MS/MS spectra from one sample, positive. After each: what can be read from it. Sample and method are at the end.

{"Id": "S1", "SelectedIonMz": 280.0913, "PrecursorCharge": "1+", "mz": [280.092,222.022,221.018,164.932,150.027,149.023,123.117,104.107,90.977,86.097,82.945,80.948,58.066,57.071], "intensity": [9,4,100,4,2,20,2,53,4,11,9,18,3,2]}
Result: [M+Na]+ of C8H20NO6P: Glycero-3-phosphocholine, C[N+](C)(C)CCOP(=O)([O-])OCC(O)CO, or an isomer much like it. Elutes at 1.1 min.
Structure candidates for C8H20NO6P [M+Na]+, most likely first: 44% Glycero-3-phosphocholine, C[N+](C)(C)CCOP(=O)([O-])OCC(O)CO | 4% beta-glycerylphosphocholine, C[N+](C)(C)CCOP(=O)([O-])OC(CO)CO | 52% none of these
Annotated peaks: 86.097 C5H12N+ | 104.107 C5H14NO+ | 221.018 C5H11NaO6P+ | 280.092 precursor

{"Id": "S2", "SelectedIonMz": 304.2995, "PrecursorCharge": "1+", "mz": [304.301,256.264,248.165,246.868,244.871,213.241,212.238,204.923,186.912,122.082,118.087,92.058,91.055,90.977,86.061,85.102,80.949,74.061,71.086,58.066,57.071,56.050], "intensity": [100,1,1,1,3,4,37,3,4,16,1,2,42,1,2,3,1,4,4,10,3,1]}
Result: [M]+ of C21H38N: Benzododecinium, CCCCCCCCCCCC[N+](C)(C)Cc1ccccc1, or an isomer much like it. Class: Benzene and substituted derivatives. Elutes at 1.7 min.
Structure candidates for C21H38N [M]+, most likely first: 90% Benzododecinium, CCCCCCCCCCCC[N+](C)(C)Cc1ccccc1 | 10% none of these
Annotated peaks: 57.071 C4H9+ | 58.066 C3H8N+ | 71.086 C5H11+ | 85.102 C6H13+ | 91.055 C7H7+ | 212.238 C14H30N+ | 304.301 precursor

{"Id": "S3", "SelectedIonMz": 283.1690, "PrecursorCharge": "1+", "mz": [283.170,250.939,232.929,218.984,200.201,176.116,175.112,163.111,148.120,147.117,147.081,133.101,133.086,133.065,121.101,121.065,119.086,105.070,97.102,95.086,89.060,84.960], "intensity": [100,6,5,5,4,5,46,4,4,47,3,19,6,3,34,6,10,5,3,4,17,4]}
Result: Ion formula C19H23O2+; adduct and structure open. Elutes at 3.0 min.
Annotated peaks: 95.086 C7H11+ | 97.102 C7H13+ | 105.070 C8H9+ | 119.086 C9H11+ | 121.065 C8H9O+ | 121.101 C9H13+ | 133.065 C9H9O+ | 133.101 C10H13+ | 147.081 C10H11O+ | 147.117 C11H15+ | 163.111 C11H15O+ | 175.112 C12H15O+ | 283.170 precursor

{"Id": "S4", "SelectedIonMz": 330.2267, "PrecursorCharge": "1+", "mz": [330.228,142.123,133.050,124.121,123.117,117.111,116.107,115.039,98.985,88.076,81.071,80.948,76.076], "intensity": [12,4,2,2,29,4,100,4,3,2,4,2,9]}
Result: Ion C17H32NO5+, likely [M+H]+ of C17H31NO5; structure open. Elutes at 1.3 min.
Structure candidates for C17H31NO5 [M+H]+, most likely first: 9% COCCN1C(C)(C)CC(OC(=O)CCCC(=O)O)CC1(C)C (in silico) | 6% COCCN1C(C)(C)CC(OC(=O)CCC(=O)OC)CC1(C)C (in silico) | 85% none of these
Annotated peaks: 76.076 C3H10NO+ | 115.039 C5H7O3+ | 116.107 C6H14NO+ | 330.228 precursor

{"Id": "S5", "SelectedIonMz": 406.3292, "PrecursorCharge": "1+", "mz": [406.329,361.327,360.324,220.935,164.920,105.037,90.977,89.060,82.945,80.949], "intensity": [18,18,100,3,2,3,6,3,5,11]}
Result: Ion formula C23H45NNaO3+; adduct and structure open. This ion alone may not settle the call. Elutes at 2.0 min.
Annotated peaks: 360.324 C22H43NNaO+ | 406.329 precursor

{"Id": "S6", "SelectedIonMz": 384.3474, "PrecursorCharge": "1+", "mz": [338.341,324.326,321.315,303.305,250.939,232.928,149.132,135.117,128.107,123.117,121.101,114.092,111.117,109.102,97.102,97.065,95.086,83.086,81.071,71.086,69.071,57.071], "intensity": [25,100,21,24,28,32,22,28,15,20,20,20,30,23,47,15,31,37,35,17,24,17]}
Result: Ion formula C23H46NO3+; adduct and structure open. Elutes at 2.7 min.
Annotated peaks: 57.071 C4H9+ | 69.071 C5H9+ | 71.086 C5H11+ | 81.071 C6H9+ | 83.086 C6H11+ | 95.086 C7H11+ | 97.065 C6H9O+ | 97.102 C7H13+ | 109.102 C8H13+ | 111.117 C8H15+ | 114.092 C6H12NO+ | 121.101 C9H13+ | 128.107 C7H14NO+ | 135.117 C10H15+ | 149.132 C11H17+ | 303.305 C22H39+ | 324.326 C21H42NO+

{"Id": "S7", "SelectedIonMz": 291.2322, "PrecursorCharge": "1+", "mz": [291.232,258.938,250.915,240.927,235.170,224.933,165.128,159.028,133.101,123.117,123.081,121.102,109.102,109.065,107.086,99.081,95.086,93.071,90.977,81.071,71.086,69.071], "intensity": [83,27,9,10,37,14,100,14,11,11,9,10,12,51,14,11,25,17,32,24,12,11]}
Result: Ion formula C19H31O2+; adduct and structure open. Elutes at 3.4 min.
Annotated peaks: 69.071 C5H9+ | 71.086 C5H11+ | 81.071 C6H9+ | 93.071 C7H9+ | 95.086 C7H11+ | 99.081 C6H11O+ | 107.086 C8H11+ | 109.065 C7H9O+ | 109.102 C8H13+ | 121.102 C9H13+ | 123.081 C8H11O+ | 133.101 C10H13+ | 165.128 C11H17O+ | 235.170 C15H23O2+ | 291.232 precursor

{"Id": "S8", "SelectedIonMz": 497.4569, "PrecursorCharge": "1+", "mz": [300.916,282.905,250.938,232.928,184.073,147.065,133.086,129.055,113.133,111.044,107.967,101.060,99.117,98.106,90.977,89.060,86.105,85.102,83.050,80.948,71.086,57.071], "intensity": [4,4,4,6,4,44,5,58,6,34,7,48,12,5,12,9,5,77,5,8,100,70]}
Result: C31H61O4+ fits the precursor and fragments; [M+H]+ of C31H60O4. Structure not assigned. Elutes at 2.6 min.
Annotated peaks: 57.071 C4H9+ | 71.086 C5H11+ | 83.050 C5H7O+ | 85.102 C6H13+ | 99.117 C7H15+ | 101.060 C5H9O2+ | 111.044 C6H7O2+ | 113.133 C8H17+ | 129.055 C6H9O3+ | 147.065 C6H11O4+

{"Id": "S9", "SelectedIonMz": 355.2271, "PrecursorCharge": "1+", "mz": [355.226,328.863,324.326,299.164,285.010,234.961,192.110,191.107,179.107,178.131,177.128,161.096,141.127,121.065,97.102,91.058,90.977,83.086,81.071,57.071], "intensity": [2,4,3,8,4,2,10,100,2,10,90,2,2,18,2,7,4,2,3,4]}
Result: Ion C23H31O3+, likely [M+H]+ of C23H30O3; structure open. Class: Benzene and substituted derivatives. Elutes at 2.5 min.
Structure candidates for C23H30O3 [M+H]+, most likely first: 14% Cc1cc(C(C)(C)C)cc(Cc2cc(C(C)(C)C)cc(C=O)c2O)c1O | 86% none of these
Annotated peaks: 57.071 C4H9+ | 121.065 C8H9O+ | 177.128 C12H17O+ | 191.107 C12H15O2+ | 299.164 C19H23O3+ | 355.226 precursor

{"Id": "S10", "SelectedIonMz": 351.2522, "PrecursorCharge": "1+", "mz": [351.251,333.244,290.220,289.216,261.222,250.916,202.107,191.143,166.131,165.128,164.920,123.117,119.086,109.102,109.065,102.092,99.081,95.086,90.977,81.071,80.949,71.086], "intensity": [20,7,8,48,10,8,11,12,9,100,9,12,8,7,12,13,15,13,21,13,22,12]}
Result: Ion formula C21H35O4+; adduct and structure open. Elutes at 1.7 min.
Annotated peaks: 71.086 C5H11+ | 81.071 C6H9+ | 95.086 C7H11+ | 99.081 C6H11O+ | 109.065 C7H9O+ | 109.102 C8H13+ | 119.086 C9H11+ | 165.128 C11H17O+ | 191.143 C13H19O+ | 261.222 C18H29O+ | 289.216 C19H29O2+ | 333.244 C21H33O3+ | 351.251 precursor

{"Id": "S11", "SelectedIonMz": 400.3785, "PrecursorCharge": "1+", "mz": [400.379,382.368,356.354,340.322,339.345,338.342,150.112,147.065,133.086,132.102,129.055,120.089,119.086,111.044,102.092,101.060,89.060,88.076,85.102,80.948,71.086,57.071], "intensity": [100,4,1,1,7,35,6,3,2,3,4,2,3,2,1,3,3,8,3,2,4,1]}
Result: Ion formula C24H50NO3+; adduct and structure open. Elutes at 3.0 min.
Annotated peaks: 57.071 C4H9+ | 71.086 C5H11+ | 85.102 C6H13+ | 88.076 C4H10NO+ | 101.060 C5H9O2+ | 111.044 C6H7O2+ | 119.086 C9H11+ | 129.055 C6H9O3+ | 132.102 C6H14NO2+ | 150.112 C6H16NO3+ | 338.342 C22H44NO+ | 356.354 C22H46NO2+ | 382.368 C24H48NO2+ | 400.379 precursor

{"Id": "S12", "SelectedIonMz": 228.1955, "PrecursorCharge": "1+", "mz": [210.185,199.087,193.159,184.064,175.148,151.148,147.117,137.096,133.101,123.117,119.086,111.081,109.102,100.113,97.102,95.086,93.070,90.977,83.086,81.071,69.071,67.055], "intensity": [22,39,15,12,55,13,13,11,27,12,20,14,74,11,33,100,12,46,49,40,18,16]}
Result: Ion formula C13H26NO2+; adduct and structure open. Elutes at 1.4 min.
Annotated peaks: 67.055 C5H7+ | 69.071 C5H9+ | 81.071 C6H9+ | 83.086 C6H11+ | 93.070 C7H9+ | 95.086 C7H11+ | 97.102 C7H13+ | 100.113 C6H14N+ | 109.102 C8H13+ | 111.081 C7H11O+ | 119.086 C9H11+ | 133.101 C10H13+ | 147.117 C11H15+ | 151.148 C11H19+ | 175.148 C13H19+ | 193.159 C13H21O+ | 210.185 C13H24NO+

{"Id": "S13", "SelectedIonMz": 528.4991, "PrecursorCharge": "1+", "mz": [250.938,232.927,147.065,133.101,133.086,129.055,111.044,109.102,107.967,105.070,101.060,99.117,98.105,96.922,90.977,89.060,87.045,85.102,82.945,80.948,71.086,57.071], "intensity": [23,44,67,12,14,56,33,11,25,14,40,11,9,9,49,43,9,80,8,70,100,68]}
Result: Ion formula C32H66NO4+; adduct and structure open. This ion alone may not settle the call. Elutes at 3.1 min.
Annotated peaks: 57.071 C4H9+ | 71.086 C5H11+ | 85.102 C6H13+ | 87.045 C4H7O2+ | 99.117 C7H15+ | 101.060 C5H9O2+ | 105.070 C8H9+ | 109.102 C8H13+ | 111.044 C6H7O2+ | 129.055 C6H9O3+ | 133.101 C10H13+ | 147.065 C6H11O4+

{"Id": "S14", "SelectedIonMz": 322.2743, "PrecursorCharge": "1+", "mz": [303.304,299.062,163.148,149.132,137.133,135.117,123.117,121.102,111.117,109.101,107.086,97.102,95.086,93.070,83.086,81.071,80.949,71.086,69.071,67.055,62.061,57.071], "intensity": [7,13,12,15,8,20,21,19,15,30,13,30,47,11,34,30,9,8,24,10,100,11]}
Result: Lipid: NAE 18:3 (C20H35NO2, [M+H]+). The chain is known only by its carbons and double bonds. Elutes at 2.8 min.
Annotated peaks: 57.071 C4H9+ | 62.061 C2H8NO+ | 67.055 C5H7+ | 69.071 C5H9+ | 71.086 C5H11+ | 81.071 C6H9+ | 83.086 C6H11+ | 93.070 C7H9+ | 95.086 C7H11+ | 97.102 C7H13+ | 107.086 C8H11+ | 109.101 C8H13+ | 111.117 C8H15+ | 121.102 C9H13+ | 135.117 C10H15+ | 137.133 C10H17+ | 149.132 C11H17+ | 163.148 C12H19+

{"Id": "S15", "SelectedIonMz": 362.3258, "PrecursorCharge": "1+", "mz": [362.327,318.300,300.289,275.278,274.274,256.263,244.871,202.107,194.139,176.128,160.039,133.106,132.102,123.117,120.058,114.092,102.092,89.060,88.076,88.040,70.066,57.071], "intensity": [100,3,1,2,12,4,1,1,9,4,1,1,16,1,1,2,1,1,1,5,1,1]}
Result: Ion C20H44NO4+, likely [M]+ of C20H44NO4; structure open. Elutes at 1.5 min.
Structure candidates for C20H44NO4 [M]+, most likely first: 20% CCCCCCCCCCCC[N+](CCO)(CCO)CCOCCO (in silico) | 80% none of these
Annotated peaks: 57.071 C4H9+ | 70.066 C4H8N+ | 88.040 C3H6NO2+ | 88.076 C4H10NO+ | 102.092 C5H12NO+ | 114.092 C6H12NO+ | 132.102 C6H14NO2+ | 176.128 C8H18NO3+ | 194.139 C8H20NO4+ | 274.274 C16H36NO2+ | 318.300 C18H40NO3+ | 362.327 precursor

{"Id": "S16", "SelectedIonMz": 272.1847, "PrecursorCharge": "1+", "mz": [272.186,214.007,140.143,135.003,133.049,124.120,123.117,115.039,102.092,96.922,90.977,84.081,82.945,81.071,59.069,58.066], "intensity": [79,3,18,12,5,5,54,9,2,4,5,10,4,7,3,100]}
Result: Ion C14H26NO4+, likely [M+H]+ of C14H25NO4; structure open. Class: Fatty Acyls. Elutes at 1.2 min.
Structure candidates for C14H25NO4 [M+H]+, most likely first: 25% COC(=O)CCC(=O)OC1CC(C)(C)NC(C)(C)C1 | 23% CC1(C)CC(OC(=O)CCCC(=O)O)CC(C)(C)N1 | 4% CC(CC(=O)OC1CC(C)(C)NC(C)(C)C1)C(=O)O | 48% none of these
Annotated peaks: 58.066 C3H8N+ | 81.071 C6H9+ | 84.081 C5H10N+ | 115.039 C5H7O3+ | 133.049 C5H9O4+ | 140.143 C9H18N+ | 272.186 precursor

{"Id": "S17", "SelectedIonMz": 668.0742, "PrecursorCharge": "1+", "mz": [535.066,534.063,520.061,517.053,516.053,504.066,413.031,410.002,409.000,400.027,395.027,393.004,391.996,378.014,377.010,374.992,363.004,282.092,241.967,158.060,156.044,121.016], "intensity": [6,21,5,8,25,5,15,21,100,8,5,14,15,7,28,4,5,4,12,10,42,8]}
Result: Unassigned. Elutes at 1.8 min.

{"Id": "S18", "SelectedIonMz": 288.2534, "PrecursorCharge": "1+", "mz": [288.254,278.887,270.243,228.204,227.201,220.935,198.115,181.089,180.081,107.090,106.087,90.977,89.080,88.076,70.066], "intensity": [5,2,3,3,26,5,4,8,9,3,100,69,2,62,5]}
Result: [M+H]+ of C16H33NO3: Lauryl diethanolamide, CCCCCCCCCCCC(=O)N(CCO)CCO, or an isomer much like it. Elutes at 2.1 min.
Structure candidates for C16H33NO3 [M+H]+, most likely first: 94% Lauryl diethanolamide, CCCCCCCCCCCC(=O)N(CCO)CCO | 6% none of these
Annotated peaks: 70.066 C4H8N+ | 88.076 C4H10NO+ | 106.087 C4H12NO2+ | 227.201 C14H27O2+ | 288.254 precursor

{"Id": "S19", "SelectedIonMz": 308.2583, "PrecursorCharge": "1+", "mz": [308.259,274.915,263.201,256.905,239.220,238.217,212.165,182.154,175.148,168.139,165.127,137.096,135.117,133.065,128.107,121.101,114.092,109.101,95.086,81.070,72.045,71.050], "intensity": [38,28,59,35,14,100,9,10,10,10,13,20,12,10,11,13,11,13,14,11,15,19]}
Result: Ion formula C19H34NO2+; adduct and structure open. Elutes at 3.1 min.
Annotated peaks: 71.050 C4H7O+ | 72.045 C3H6NO+ | 81.070 C6H9+ | 95.086 C7H11+ | 109.101 C8H13+ | 114.092 C6H12NO+ | 121.101 C9H13+ | 128.107 C7H14NO+ | 133.065 C9H9O+ | 135.117 C10H15+ | 137.096 C9H13O+ | 165.127 C11H17O+ | 168.139 C10H18NO+ | 175.148 C13H19+ | 182.154 C11H20NO+ | 212.165 C12H22NO2+ | 238.217 C15H28NO+ | 263.201 C17H27O2+ | 308.259 precursor

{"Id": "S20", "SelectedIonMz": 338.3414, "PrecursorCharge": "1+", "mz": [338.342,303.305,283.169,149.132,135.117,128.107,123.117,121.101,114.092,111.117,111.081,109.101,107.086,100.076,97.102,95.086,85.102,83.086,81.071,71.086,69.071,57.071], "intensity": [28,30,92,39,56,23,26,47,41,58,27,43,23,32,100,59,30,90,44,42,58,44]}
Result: Ion formula C22H44NO+; adduct and structure open. Elutes at 3.0 min.
Annotated peaks: 57.071 C4H9+ | 69.071 C5H9+ | 71.086 C5H11+ | 81.071 C6H9+ | 83.086 C6H11+ | 85.102 C6H13+ | 95.086 C7H11+ | 97.102 C7H13+ | 100.076 C5H10NO+ | 107.086 C8H11+ | 109.101 C8H13+ | 111.081 C7H11O+ | 111.117 C8H15+ | 114.092 C6H12NO+ | 121.101 C9H13+ | 128.107 C7H14NO+ | 135.117 C10H15+ | 149.132 C11H17+ | 303.305 C22H39+ | 338.342 precursor

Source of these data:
Source: Mus musculus
Instrument: Q Exactive Plus
Sample: strain: Neuro-2a; treatment: imidacloprid; material: cells
Title: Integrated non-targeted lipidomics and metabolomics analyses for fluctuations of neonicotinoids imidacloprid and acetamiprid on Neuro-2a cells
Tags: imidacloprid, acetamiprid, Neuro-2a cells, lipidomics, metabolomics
